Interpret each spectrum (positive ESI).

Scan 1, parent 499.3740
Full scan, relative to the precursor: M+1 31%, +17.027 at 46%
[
mz:499.3734 ab:100 (C27H51N2O6+ precursor)
mz:116.1070 ab:66 (C6H14NO+)
mz:184.1696 ab:37 (C11H22NO+)
mz:302.1974 ab:18
mz:399.2866 ab:15
mz:328.2635 ab:9
mz:198.1857 ab:9 (C12H24NO+)
mz:223.9220 ab:8
mz:454.9159 ab:7
]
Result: Likely formula C27H50N2O6 ([M+H]+, ion C27H51N2O6+). (p = 0.92). Retention time: 1.0 min. Collision energy 30.

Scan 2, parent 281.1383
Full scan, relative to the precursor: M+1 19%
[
mz:135.0801 ab:100 (C9H11O+ loss of C6H10O4)
mz:69.0334 ab:24 (C4H5O+)
mz:107.0852 ab:23 (C8H11+ loss of C7H10O5)
mz:111.0437 ab:14 (C6H7O2+ loss of C9H14O3)
mz:129.0546 ab:12 (C6H9O3+ loss of C9H12O2)
mz:57.0334 ab:12 (C3H5O+)
mz:85.0283 ab:12 (C4H5O2+ loss of C11H16O3)
mz:91.0389 ab:12 (C3H7O3+ loss of C12H14O2)
mz:119.0855 ab:11 (C9H11+ loss of C6H10O5)
mz:104.9925 ab:8
mz:83.0492 ab:8 (C5H7O+ loss of C10H14O4)
mz:147.0652 ab:6 (C6H11O4+ loss of C9H10O)
mz:81.0334 ab:5 (C5H5O+)
mz:135.1174 ab:5 (C10H15+ loss of C5H6O5)
mz:61.0283 ab:4
mz:55.0177 ab:4
mz:151.1105 ab:4
mz:61.9646 ab:4
]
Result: Composition C15H21O5+; not identified further. (p = 1.00). Retention time: 1.0 min. Collision energy 30.
Possible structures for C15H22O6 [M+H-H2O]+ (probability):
  Cc1ccc(C2OC(CO)C(O)C(C(O)CO)O2)cc1C (0.27)
  Cc1ccc(C2OCC(O)C(C(O)C(O)CO)O2)cc1C (0.09)
  Cc1ccc(C2OCC(O)C(C(O)C(O)CO)O2)c(C)c1 (0.07)
  none of these (0.57)

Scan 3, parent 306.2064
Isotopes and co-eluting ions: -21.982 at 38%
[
mz:306.2072 ab:100 (C18H28NO3+ precursor)
mz:206.1171 ab:59 (C12H16NO2+ loss of C6H12O)
mz:113.0590 ab:30 (C6H9O2+ loss of C12H19NO)
mz:166.0867 ab:29 (C9H12NO2+ loss of C9H16O)
mz:149.0593 ab:24 (C9H9O2+ loss of C9H19NO)
mz:270.3347 ab:19
mz:295.7440 ab:17
mz:85.0646 ab:16 (C5H9O+)
]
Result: Composition C18H28NO3+; not identified further. (p = 0.98). Retention time: 1.0 min. Collision energy 30.

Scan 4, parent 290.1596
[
mz:169.0856 ab:100 (C9H13O3+ loss of C4H11NO3)
mz:127.0750 ab:42 (C7H11O2+ loss of C6H13NO4)
mz:112.1118 ab:33
mz:227.1262 ab:28
mz:238.1971 ab:27
mz:290.1636 ab:24
mz:201.1179 ab:23
]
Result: Composition C13H24NO6+; not identified further. (p = 0.99). Retention time: 1.0 min. Collision energy 30.

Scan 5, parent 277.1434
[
mz:149.0231 ab:100 (C8H5O3+ loss of C8H16O)
mz:55.0543 ab:13 (C4H7+)
mz:277.1422 ab:12 (C16H21O4+ precursor)
]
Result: Composition C16H21O4+; not identified further. (p = 0.96). Retention time: 1.0 min. Collision energy 30.

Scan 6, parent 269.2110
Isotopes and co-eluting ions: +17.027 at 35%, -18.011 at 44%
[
mz:121.1010 ab:100 (C9H13+ loss of C7H16O3)
mz:137.1332 ab:96 (C10H17+ loss of C6H12O3)
mz:123.1165 ab:96 (C9H15+ loss of C7H14O3)
mz:251.1986 ab:89
mz:127.1122 ab:89 (C8H15O+ loss of C8H14O2)
mz:123.0813 ab:81
mz:149.1324 ab:77 (C11H17+ loss of C5H12O3)
mz:113.0969 ab:76 (C7H13O+ loss of C9H16O2)
mz:135.1159 ab:74 (C10H15+ loss of C6H14O3)
mz:261.1791 ab:73
mz:209.1888 ab:73 (C14H25O+ loss of C2H4O2)
mz:264.7933 ab:70
mz:115.0748 ab:66 (C6H11O2+ loss of C10H18O)
mz:95.0858 ab:66 (C7H11+ loss of C9H18O3)
mz:111.0797 ab:59 (C7H11O+ loss of C9H18O2)
mz:52.0274 ab:57
]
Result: Composition C16H29O3+; not identified further. (p = 0.95). Retention time: 1.1 min. Collision energy 30.
Possible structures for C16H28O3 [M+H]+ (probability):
  (2,6,9,10,10-pentamethyl-1-oxaspiro[4.5]decan-6-yl) acetate, CC(=O)OC1(C)CCC(C)C(C)(C)C12CCC(C)O2 (0.11)
  Trichobisabolin D, CC(=O)OC(C)CCCC(C)C1C=CC(C)(O)CC1 (0.09)
  none of these (0.80)

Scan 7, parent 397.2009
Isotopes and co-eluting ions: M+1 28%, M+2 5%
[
mz:119.0853 ab:100 (C9H11+)
]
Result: Composition C24H29O5+; not identified further. (p = 0.96). Retention time: 1.0 min. Collision energy 30.

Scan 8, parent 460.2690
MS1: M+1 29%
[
mz:119.0854 ab:100 (C9H11+)
mz:135.0803 ab:29 (C9H11O+)
mz:129.0546 ab:5 (C6H9O3+)
mz:415.2120 ab:4 (C24H31O6+ loss of C2H7N)
mz:281.1383 ab:4
mz:147.0648 ab:3
]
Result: Formula only (level 4): ion C26H38NO6+; adduct uncertain. Retention time: 1.1 min. Collision energy 30.

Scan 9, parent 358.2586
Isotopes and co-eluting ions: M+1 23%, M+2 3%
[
mz:358.2588 ab:100 (C19H36NO5+ precursor)
mz:258.1698 ab:76 (C13H24NO4+ loss of C6H12O)
mz:218.1388 ab:23 (C10H20NO4+ loss of C9H16O)
mz:201.1123 ab:6 (C10H17O4+ loss of C9H19NO)
mz:123.1166 ab:5 (C9H15+)
mz:102.0912 ab:4 (C5H12NO+)
mz:259.1723 ab:4
mz:184.1688 ab:4 (C11H22NO+ loss of C8H14O4)
mz:88.1119 ab:4 (C5H14N+)
mz:101.0229 ab:3
mz:302.1939 ab:3
mz:171.1005 ab:3
mz:85.0647 ab:2
mz:144.1021 ab:2
]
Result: Likely formula C19H35NO5 ([M+H]+, ion C19H36NO5+). (p = 0.94). Retention time: 1.0 min. Collision energy 30.
Possible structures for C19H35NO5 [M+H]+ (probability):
  CCC(CC)(C(=O)OC)C(=O)OCCN1C(C)(C)CC(O)CC1(C)C (0.16)
  CCCCOC(=O)CCC(=O)OCCN1C(C)(C)CC(O)CC1(C)C (in silico) (0.13)
  none of these (0.71)

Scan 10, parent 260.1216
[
mz:203.0634 ab:100 (C11H11N2S+ loss of C3H7N)
mz:260.1220 ab:15 (C14H18N3S+ precursor)
mz:204.0711 ab:10
mz:189.0473 ab:6 (C10H9N2S+ loss of C4H9N)
mz:170.0854 ab:5
mz:53.8957 ab:3
mz:73.0763 ab:3
]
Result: Level 4: C14H17N3S | [M+H]+. Retention time: 1.0 min. Collision energy 30.

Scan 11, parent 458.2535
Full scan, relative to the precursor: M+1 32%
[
mz:119.0853 ab:100 (C9H11+)
mz:135.0802 ab:34 (C9H11O+)
mz:129.0546 ab:5 (C6H9O3+)
mz:281.1389 ab:3
mz:147.0652 ab:3
]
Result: Precursor ion composition C26H36NO6+; no structure assigned. Retention time: 1.0 min. Collision energy 30.

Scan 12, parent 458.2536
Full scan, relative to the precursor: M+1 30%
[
mz:119.0853 ab:100 (C9H11+)
mz:135.0803 ab:34 (C9H11O+)
mz:147.0650 ab:5 (C6H11O4+)
mz:129.0545 ab:4 (C6H9O3+)
mz:69.0335 ab:3
mz:281.1382 ab:3
]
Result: Formula only (level 4): ion C26H36NO6+; adduct uncertain. Retention time: 1.1 min. Collision energy 30.

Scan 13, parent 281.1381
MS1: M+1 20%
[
mz:135.0803 ab:100 (C9H11O+ loss of C6H10O4)
mz:69.0334 ab:26 (C4H5O+)
mz:107.0854 ab:22 (C8H11+ loss of C7H10O5)
mz:111.0438 ab:12 (C6H7O2+ loss of C9H14O3)
mz:83.0489 ab:11 (C5H7O+ loss of C10H14O4)
mz:129.0542 ab:10 (C6H9O3+ loss of C9H12O2)
mz:85.0284 ab:10 (C4H5O2+ loss of C11H16O3)
mz:57.0334 ab:10 (C3H5O+)
mz:61.0284 ab:9 (C2H5O2+)
mz:91.0387 ab:8 (C3H7O3+ loss of C12H14O2)
mz:147.0652 ab:8 (C6H11O4+ loss of C9H10O)
mz:119.0853 ab:6 (C9H11+ loss of C6H10O5)
mz:99.0438 ab:4
mz:81.0334 ab:3
]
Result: Composition C15H21O5+; not identified further. (p = 1.00). Retention time: 1.1 min. Collision energy 30.
Possible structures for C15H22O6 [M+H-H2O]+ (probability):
  Cc1ccc(C2OC(CO)C(O)C(C(O)CO)O2)cc1C (0.27)
  Cc1ccc(C2OCC(O)C(C(O)C(O)CO)O2)cc1C (0.09)
  Cc1ccc(C2OCC(O)C(C(O)C(O)CO)O2)c(C)c1 (0.07)
  none of these (0.57)

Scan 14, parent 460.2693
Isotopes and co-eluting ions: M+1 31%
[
mz:119.0853 ab:100 (C9H11+)
mz:135.0802 ab:29 (C9H11O+)
mz:129.0543 ab:4 (C6H9O3+)
mz:415.2112 ab:4
mz:281.1383 ab:4
mz:147.0650 ab:3
]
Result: Precursor ion composition C26H38NO6+; no structure assigned. Retention time: 1.0 min. Collision energy 30.

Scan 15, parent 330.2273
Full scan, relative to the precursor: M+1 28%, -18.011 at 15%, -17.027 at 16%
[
mz:330.2268 ab:100 (C17H32NO5+ precursor)
mz:206.1021 ab:75 (C8H16NO5+ loss of C9H16)
mz:88.0755 ab:71 (C4H10NO+)
mz:69.0698 ab:39 (C5H9+)
mz:85.0284 ab:33 (C4H5O2+)
mz:188.0913 ab:19 (C8H14NO4+ loss of C9H18O)
mz:57.0698 ab:13 (C4H9+)
mz:125.1327 ab:13 (C9H17+)
mz:88.1117 ab:11 (C5H14N+)
mz:145.0505 ab:9
mz:98.9838 ab:9
mz:147.9052 ab:8
mz:185.1293 ab:8
mz:60.0810 ab:7 (C3H10N+)
]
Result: acylcarnitine; CAR 10:1;O; C17H31NO5; [M+H]+. Retention time: 1.0 min. Collision energy 30.

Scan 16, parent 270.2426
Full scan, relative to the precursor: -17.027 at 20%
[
mz:270.2438 ab:100 (C16H32NO2+ precursor)
mz:194.1901 ab:63 (C13H24N+ loss of C3H8O2)
mz:252.2311 ab:38 (C16H30NO+ loss of H2O)
mz:100.1119 ab:24 (C6H14N+ loss of C10H18O2)
mz:123.1158 ab:21 (C9H15+ loss of C7H17NO2)
mz:99.0806 ab:20 (C6H11O+ loss of C10H21NO)
mz:223.1284 ab:18
]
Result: Composition C16H32NO2+; not identified further. (p = 0.99). Retention time: 1.0 min. Collision energy 30.

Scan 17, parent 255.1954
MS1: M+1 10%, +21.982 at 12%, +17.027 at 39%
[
mz:109.1009 ab:100 (C8H13+ loss of C7H14O3)
mz:73.0760 ab:89
mz:149.1324 ab:82 (C11H17+ loss of C4H10O3)
mz:171.1381 ab:68 (C10H19O2+ loss of C5H8O)
mz:239.2103 ab:58
mz:167.1434 ab:53 (C11H19O+ loss of C4H8O2)
mz:135.1169 ab:46 (C10H15+ loss of C5H12O3)
mz:123.1164 ab:44 (C9H15+ loss of C6H12O3)
mz:111.0807 ab:41 (C7H11O+ loss of C8H16O2)
mz:153.1270 ab:38 (C10H17O+ loss of C5H10O2)
mz:143.1070 ab:38 (C8H15O2+ loss of C7H12O)
mz:171.1024 ab:37
mz:221.2001 ab:35
mz:124.1117 ab:29
mz:69.0698 ab:28 (C5H9+ loss of C10H18O3)
mz:95.0860 ab:26 (C7H11+ loss of C8H16O3)
mz:111.1183 ab:25
mz:113.0590 ab:24 (C6H9O2+ loss of C9H18O)
]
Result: Composition C15H27O3+; not identified further. (p = 0.99). Retention time: 1.0 min. Collision energy 30.

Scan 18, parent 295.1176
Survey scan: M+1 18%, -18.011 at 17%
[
mz:149.0232 ab:100 (C8H5O3+ loss of C7H14O3)
mz:133.0647 ab:20 (C9H9O+ loss of C6H10O5)
mz:123.0799 ab:4
mz:123.1169 ab:4
mz:97.0281 ab:3
]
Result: Ion formula probably C15H19O6+. (p = 0.83). Retention time: 1.0 min. Collision energy 30.

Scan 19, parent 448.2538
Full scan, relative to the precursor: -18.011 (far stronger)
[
mz:113.0594 ab:100 (C6H9O2+)
mz:88.1120 ab:12 (C5H14N+)
mz:133.0643 ab:11 (C9H9O+)
mz:145.0879 ab:7
mz:69.9293 ab:6
]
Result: Composition C21H38NO9+; not identified further. This ion alone may not settle the call. (p = 0.90). Retention time: 1.0 min. Collision energy 30.

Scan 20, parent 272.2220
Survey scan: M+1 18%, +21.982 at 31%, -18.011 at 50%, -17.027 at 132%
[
mz:272.2224 ab:100 (C15H30NO3+ precursor)
mz:127.1116 ab:53 (C8H15O+ loss of C7H15NO2)
mz:58.0652 ab:41
mz:123.1166 ab:29 (C9H15+ loss of C6H15NO3)
mz:167.1066 ab:26
mz:109.1011 ab:25 (C8H13+ loss of C7H17NO3)
mz:255.1227 ab:18
mz:111.0442 ab:18 (C6H7O2+ loss of C9H23NO)
mz:254.2122 ab:14
mz:88.0756 ab:14
mz:237.1851 ab:14 (C15H25O2+ loss of H2O + NH3)
mz:132.8333 ab:12
mz:258.0219 ab:10
mz:238.2018 ab:10
mz:78.0409 ab:10
]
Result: Composition C15H30NO3+; not identified further. (p = 1.00). Retention time: 1.0 min. Collision energy 30.

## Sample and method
MS platform: Thermo Orbitrap ID-X Tribrid
Run type: pooled QC
Method: positive mode lipidomics, C18
Run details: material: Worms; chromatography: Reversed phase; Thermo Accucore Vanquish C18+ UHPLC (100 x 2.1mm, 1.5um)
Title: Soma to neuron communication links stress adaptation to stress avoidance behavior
